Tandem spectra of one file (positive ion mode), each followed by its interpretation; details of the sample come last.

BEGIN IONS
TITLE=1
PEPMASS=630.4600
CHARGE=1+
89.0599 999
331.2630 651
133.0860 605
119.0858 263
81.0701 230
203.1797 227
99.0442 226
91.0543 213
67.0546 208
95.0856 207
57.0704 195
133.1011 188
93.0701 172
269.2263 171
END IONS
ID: C34H64NO9+; most likely C34H60O9 as [M+NH4]+. No structure assigned. Estimated probability 0.96. tR 301 s.
Structure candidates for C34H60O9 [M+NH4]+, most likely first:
  CCCCCC=CCC=CCC=CCC=CCCCC(=O)OCCOCCOCCOCCOCCOCCOCCO (in silico) 18%
  other 82%
Assigned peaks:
  57.0704: C4H9+
  67.0546: C5H7+
  81.0701: C6H9+
  91.0543: C7H7+
  93.0701: C7H9+
  95.0856: C7H11+
  99.0442: C5H7O2+
  119.0858: C9H11+
  133.1011: C10H13+
  203.1797: C15H23+
  269.2263: C20H29+
  331.2630: C22H35O2+

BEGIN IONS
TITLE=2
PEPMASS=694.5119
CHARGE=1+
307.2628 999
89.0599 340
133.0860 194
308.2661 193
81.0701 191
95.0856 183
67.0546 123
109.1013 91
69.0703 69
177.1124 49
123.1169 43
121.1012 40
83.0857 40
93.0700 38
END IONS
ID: C36H72NO11+; most likely C36H68O11 as [M+NH4]+. No structure assigned. Estimated probability 0.91. tR 302 s.
Structure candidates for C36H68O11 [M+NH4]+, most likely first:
  CCCCCC=CCC=CCCCCCCCC(=O)OCCOCCOCCOCCOCCOCCOCCOCCOCCO (in silico) 22%
  other 78%
Assigned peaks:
  67.0546: C5H7+
  69.0703: C5H9+
  81.0701: C6H9+
  89.0599: C4H9O2+
  95.0856: C7H11+
  109.1013: C8H13+
  121.1012: C9H13+
  123.1169: C9H15+
  133.0860: C6H13O3+
  177.1124: C8H17O4+
  307.2628: C20H35O2+

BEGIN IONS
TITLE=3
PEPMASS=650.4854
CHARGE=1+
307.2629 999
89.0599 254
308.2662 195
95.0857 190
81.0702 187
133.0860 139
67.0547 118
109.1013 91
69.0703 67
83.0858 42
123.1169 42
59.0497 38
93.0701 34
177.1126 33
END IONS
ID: C34H68NO10+; most likely C34H64O10 as [M+NH4]+. No structure assigned. Estimated probability 0.92. tR 302 s.
Structure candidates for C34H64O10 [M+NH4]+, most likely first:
  CCCCCC=CCC=CCCCCCCCC(=O)OCCOCCOCCOCCOCCOCCOCCOCCO (in silico) 19%
  other 81%
Assigned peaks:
  67.0547: C5H7+
  69.0703: C5H9+
  81.0702: C6H9+
  83.0858: C6H11+
  95.0857: C7H11+
  109.1013: C8H13+
  123.1169: C9H15+
  307.2629: C20H35O2+

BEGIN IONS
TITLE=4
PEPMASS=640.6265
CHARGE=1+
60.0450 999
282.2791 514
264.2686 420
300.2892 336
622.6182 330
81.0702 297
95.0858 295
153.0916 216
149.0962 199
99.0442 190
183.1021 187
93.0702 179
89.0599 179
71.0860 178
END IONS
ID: C40H82NO4+; most likely C40H81NO4 as [M+H]+. No structure assigned. Estimated probability 0.97. tR 349 s.
Assigned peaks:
  60.0450: C2H6NO+
  71.0860: C5H11+
  81.0702: C6H9+
  93.0702: C7H9+
  95.0858: C7H11+
  99.0442: C5H7O2+
  149.0962: C10H13O+
  153.0916: C9H13O2+
  183.1021: C10H15O3+
  264.2686: C18H34N+
  282.2791: C18H36NO+
  300.2892: C18H38NO2+
  622.6182: C40H80NO3+ (loss of H2O)

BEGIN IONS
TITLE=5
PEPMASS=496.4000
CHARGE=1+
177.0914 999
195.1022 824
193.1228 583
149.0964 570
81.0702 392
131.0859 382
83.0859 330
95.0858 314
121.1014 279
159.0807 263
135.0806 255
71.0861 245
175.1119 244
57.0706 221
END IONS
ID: C29H54NO5+; most likely C29H50O5 as [M+NH4]+. No structure assigned. Estimated probability 0.96. tR 351 s.
Assigned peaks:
  57.0706: C4H9+
  71.0861: C5H11+
  81.0702: C6H9+
  83.0859: C6H11+
  95.0858: C7H11+
  121.1014: C9H13+
  131.0859: C10H11+
  135.0806: C9H11O+
  149.0964: C10H13O+
  159.0807: C11H11O+
  175.1119: C12H15O+
  177.0914: C11H13O2+
  193.1228: C12H17O2+
  195.1022: C11H15O3+

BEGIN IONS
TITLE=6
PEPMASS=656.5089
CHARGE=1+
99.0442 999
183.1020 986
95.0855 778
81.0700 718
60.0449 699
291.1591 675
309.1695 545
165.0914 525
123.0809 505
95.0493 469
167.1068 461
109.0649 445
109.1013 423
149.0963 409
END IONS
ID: The ion is C37H70NO8+. Likely class: Fatty Acyls. Estimated probability 0.97. tR 359 s.
Assigned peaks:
  81.0700: C6H9+
  95.0493: C6H7O+
  95.0855: C7H11+
  99.0442: C5H7O2+
  109.0649: C7H9O+
  109.1013: C8H13+
  123.0809: C8H11O+
  149.0963: C10H13O+
  165.0914: C10H13O2+
  167.1068: C10H15O2+
  183.1020: C10H15O3+
  291.1591: C17H23O4+
  309.1695: C17H25O5+

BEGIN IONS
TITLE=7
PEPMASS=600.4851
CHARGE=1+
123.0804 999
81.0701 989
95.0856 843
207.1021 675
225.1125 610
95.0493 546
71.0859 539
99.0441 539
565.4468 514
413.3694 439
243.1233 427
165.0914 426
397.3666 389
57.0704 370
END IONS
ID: C34H66NO7+; most likely C34H62O7 as [M+NH4]+. No structure assigned. Estimated probability 0.91. tR 366 s.
Assigned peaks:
  57.0704: C4H9+
  71.0859: C5H11+
  81.0701: C6H9+
  95.0493: C6H7O+
  95.0856: C7H11+
  99.0441: C5H7O2+
  123.0804: C8H11O+
  165.0914: C10H13O2+
  207.1021: C12H15O3+
  225.1125: C12H17O4+
  243.1233: C12H19O5+
  397.3666: C25H49O3+
  565.4468: C34H61O6+ (loss of H2O + NH3)

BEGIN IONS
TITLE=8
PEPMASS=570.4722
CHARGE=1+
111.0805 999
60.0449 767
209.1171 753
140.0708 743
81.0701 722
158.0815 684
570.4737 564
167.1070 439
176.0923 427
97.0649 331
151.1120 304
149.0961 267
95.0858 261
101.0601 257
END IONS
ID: Level 4: C33H63NO6 | [M+H]+. tR 367 s.
Assigned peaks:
  60.0449: C2H6NO+
  81.0701: C6H9+
  95.0858: C7H11+
  97.0649: C6H9O+
  101.0601: C5H9O2+
  111.0805: C7H11O+
  140.0708: C7H10NO2+
  149.0961: C10H13O+
  151.1120: C10H15O+
  158.0815: C7H12NO3+
  167.1070: C10H15O2+
  176.0923: C7H14NO4+
  209.1171: C12H17O3+
  570.4737: C33H64NO6+ precursor

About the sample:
Sample origin: Homo sapiens
Acquired on: Q Exactive
Run details: time: day 2; extract: ethanol-water (9:1); method: C18 reverse phase, positive ESI, Q Exactive; material: feces
